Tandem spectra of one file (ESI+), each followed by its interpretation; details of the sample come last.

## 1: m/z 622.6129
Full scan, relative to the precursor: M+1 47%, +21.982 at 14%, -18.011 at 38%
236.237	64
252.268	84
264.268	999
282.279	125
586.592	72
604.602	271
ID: Fragments: 604.602 C40H78NO2+, 264.268 C18H34N+. Fragments are those of a ceramide. Mass fits Cer 18:1;O2/22:0, C40H79NO3, as [M+H]+. Eluted at 9.9 min. CE 35.

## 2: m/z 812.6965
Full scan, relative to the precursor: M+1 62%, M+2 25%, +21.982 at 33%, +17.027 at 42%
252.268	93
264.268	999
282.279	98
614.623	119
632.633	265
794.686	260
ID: Fragments: 794.686 C48H92NO7+, 632.633 C42H82NO2+, 614.623 C42H80NO+, 264.268 C18H34N+. [M+H]+ of HexCer 18:1;O2/24:0, C48H93NO8 (rule-based lipid annotation). Eluted at 9.9 min. CE 35.

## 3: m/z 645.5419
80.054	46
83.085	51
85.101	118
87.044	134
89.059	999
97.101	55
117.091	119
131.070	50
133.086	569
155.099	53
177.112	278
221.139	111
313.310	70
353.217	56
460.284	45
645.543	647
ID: Best ion formula, uncertain: C39H74NaO5+. Eluted at 9.8 min. CE 35.

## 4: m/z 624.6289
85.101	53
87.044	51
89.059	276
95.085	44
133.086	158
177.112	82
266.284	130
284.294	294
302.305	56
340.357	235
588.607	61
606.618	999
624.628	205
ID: [M+H]+ of C40H81NO3. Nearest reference: Cer 40:0;O2; the fit is partial. Sum composition; the individual chains are not resolved. Eluted at 10.1 min. CE 35.

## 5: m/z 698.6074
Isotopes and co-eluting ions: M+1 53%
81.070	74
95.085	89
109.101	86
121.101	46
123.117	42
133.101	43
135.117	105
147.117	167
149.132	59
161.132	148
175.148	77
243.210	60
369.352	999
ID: Main product ions: 369.352 C27H45+, 147.117 C11H15+. Likely formula C45H76O4 ([M+NH4]+, ion C45H80NO4+). Confidence 0.81. Eluted at 9.8 min. CE 35.

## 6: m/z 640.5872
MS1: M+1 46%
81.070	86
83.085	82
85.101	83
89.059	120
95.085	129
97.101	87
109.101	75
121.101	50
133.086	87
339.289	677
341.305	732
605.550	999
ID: Main product ions: 605.550 C39H73O4+, 341.305 C21H41O3+, 339.289 C21H39O3+, 97.101 C7H13+, 95.085 C7H11+, 81.070 C6H9+. Head-group and chain ions give diacylglycerol: DG 18:0_18:1, C39H74O5, [M+NH4]+. Eluted at 9.8 min. CE 35.

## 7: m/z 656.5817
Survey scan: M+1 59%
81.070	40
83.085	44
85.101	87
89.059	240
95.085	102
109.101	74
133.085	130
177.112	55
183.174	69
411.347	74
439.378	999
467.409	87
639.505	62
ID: Fragment formulas: 467.409 C29H55O4+, 439.378 C27H51O4+, 411.347 C25H47O4+, 109.101 C8H13+, 95.085 C7H11+, 85.101 C6H13+. Lipid: TG 36:0 (C39H74O6, [M+NH4]+). Sum composition; the individual chains are not resolved. Eluted at 9.9 min. CE 35.

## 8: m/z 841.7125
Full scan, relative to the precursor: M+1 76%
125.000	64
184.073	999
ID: Fragment formulas: 184.073 C5H15NO4P+, 125.000 C2H6O4P+. SM 44:2;O2, C49H97N2O6P, [M+H]+; sphingomyelin by its class-specific fragments. Eluted at 9.6 min. CE 35.

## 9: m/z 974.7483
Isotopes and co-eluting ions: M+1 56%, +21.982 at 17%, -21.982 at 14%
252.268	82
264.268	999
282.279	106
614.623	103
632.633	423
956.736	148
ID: Main product ions: 632.633 C42H82NO2+, 264.268 C18H34N+. Likely formula C54H103NO13 ([M+H]+, ion C54H104NO13+). Confidence 0.98. Eluted at 9.6 min. CE 35.

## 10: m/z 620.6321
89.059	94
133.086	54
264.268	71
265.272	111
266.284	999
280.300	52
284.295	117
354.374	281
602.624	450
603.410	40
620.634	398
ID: Fragments: 602.624 C41H80NO+, 266.284 C18H36N+. The ion is C41H82NO2+. Class: Sphingolipids. Confidence 1.00. Eluted at 10.2 min. CE 35.

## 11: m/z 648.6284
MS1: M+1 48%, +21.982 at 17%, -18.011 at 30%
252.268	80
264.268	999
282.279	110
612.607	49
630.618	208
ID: Main product ions: 630.618 C42H80NO2+, 282.279 C18H36NO+, 264.268 C18H34N+. Fragments are those of a ceramide. Mass fits Cer 18:1;O2/24:1, C42H81NO3, as [M+H]+. Eluted at 9.9 min. CE 35.

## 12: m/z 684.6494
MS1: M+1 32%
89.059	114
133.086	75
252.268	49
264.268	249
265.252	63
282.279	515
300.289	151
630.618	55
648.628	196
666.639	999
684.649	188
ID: Main product ions: 666.639 C42H84NO4+, 282.279 C18H36NO+, 264.268 C18H34N+. Likely formula C42H85NO5 ([M+H]+, ion C42H86NO5+). Confidence 0.97. Eluted at 10.0 min. CE 35.

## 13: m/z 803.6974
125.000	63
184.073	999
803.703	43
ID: Fragment formulas: 184.073 C5H15NO4P+, 125.000 C2H6O4P+. Fragments are those of a sphingomyelin. Mass fits SM 41:0;O2, C46H95N2O6P, as [M+H]+. Sum composition; the individual chains are not resolved. Eluted at 9.6 min. CE 35.

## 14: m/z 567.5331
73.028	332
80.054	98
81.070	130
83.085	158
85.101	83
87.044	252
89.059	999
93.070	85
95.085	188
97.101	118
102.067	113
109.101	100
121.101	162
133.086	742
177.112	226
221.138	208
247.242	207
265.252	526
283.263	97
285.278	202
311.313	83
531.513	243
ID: Main product ions: 265.252 C18H33O+, 87.044 C4H7O2+, 73.028 C3H5O2+. The ion is C36H71O4+. Confidence 0.98. Eluted at 9.6 min. CE 35.

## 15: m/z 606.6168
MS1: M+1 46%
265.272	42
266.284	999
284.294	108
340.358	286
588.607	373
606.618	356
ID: Fragment formulas: 588.607 C40H78NO+, 340.358 C22H46NO+, 284.294 C18H38NO+, 266.284 C18H36N+. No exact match. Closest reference: Cer 40:1;O2 ([M+H]+ 622.6133), shifted by -15.9949 (-O). That gives C40H79NO2 ([M+H]+). Most simply one oxygen fewer (a deoxy form), position undetermined. The link is tentative. Eluted at 9.9 min. CE 35.

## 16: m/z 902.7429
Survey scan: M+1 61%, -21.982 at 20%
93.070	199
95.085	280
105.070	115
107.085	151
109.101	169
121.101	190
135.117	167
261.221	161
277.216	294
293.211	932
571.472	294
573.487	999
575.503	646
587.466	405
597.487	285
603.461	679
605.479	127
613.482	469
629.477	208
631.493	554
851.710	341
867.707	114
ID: Fragments: 573.487 C37H65O4+, 293.211 C18H29O3+. Likely formula C55H96O8 ([M+NH4]+, ion C55H100NO8+). Confidence 0.96. Eluted at 9.6 min. CE 35.

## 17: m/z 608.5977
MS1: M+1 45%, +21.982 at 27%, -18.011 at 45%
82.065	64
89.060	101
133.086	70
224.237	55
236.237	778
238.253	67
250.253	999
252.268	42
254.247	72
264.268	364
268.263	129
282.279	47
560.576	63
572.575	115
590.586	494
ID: Assigned ions: 250.253 C17H32N+, 236.237 C16H30N+. Lipid: Cer 39:1;O2 (C39H77NO3, [M+H]+). Eluted at 9.7 min. CE 35.

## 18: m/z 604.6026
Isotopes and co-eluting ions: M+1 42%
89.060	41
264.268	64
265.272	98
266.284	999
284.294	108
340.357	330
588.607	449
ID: Main product ions: 340.357 C22H46NO+, 284.294 C18H38NO+, 266.284 C18H36N+, 264.268 C18H34N+. The ion is C40H78NO2+. Confidence 0.93. Eluted at 9.9 min. CE 35.

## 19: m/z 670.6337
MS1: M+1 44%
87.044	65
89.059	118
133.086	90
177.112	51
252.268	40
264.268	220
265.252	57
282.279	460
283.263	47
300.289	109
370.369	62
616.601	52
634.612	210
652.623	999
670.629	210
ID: Fragment formulas: 652.623 C41H82NO4+, 634.612 C41H80NO3+, 282.279 C18H36NO+, 264.268 C18H34N+. Likely formula C41H83NO5 ([M+H]+, ion C41H84NO5+). Confidence 0.97. Eluted at 9.6 min. CE 35.

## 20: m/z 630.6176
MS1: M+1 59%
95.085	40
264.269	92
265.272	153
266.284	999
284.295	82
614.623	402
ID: Fragments: 284.295 C18H38NO+, 266.284 C18H36N+, 264.269 C18H34N+, 95.085 C7H11+. The ion is C42H80NO2+. Confidence 0.94. Eluted at 9.9 min. CE 35.

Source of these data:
Instrument: Obitrap ID-X Tribrid
Run type: pooled QC
Method: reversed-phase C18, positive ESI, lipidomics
This injection: material: Bone
Dataset: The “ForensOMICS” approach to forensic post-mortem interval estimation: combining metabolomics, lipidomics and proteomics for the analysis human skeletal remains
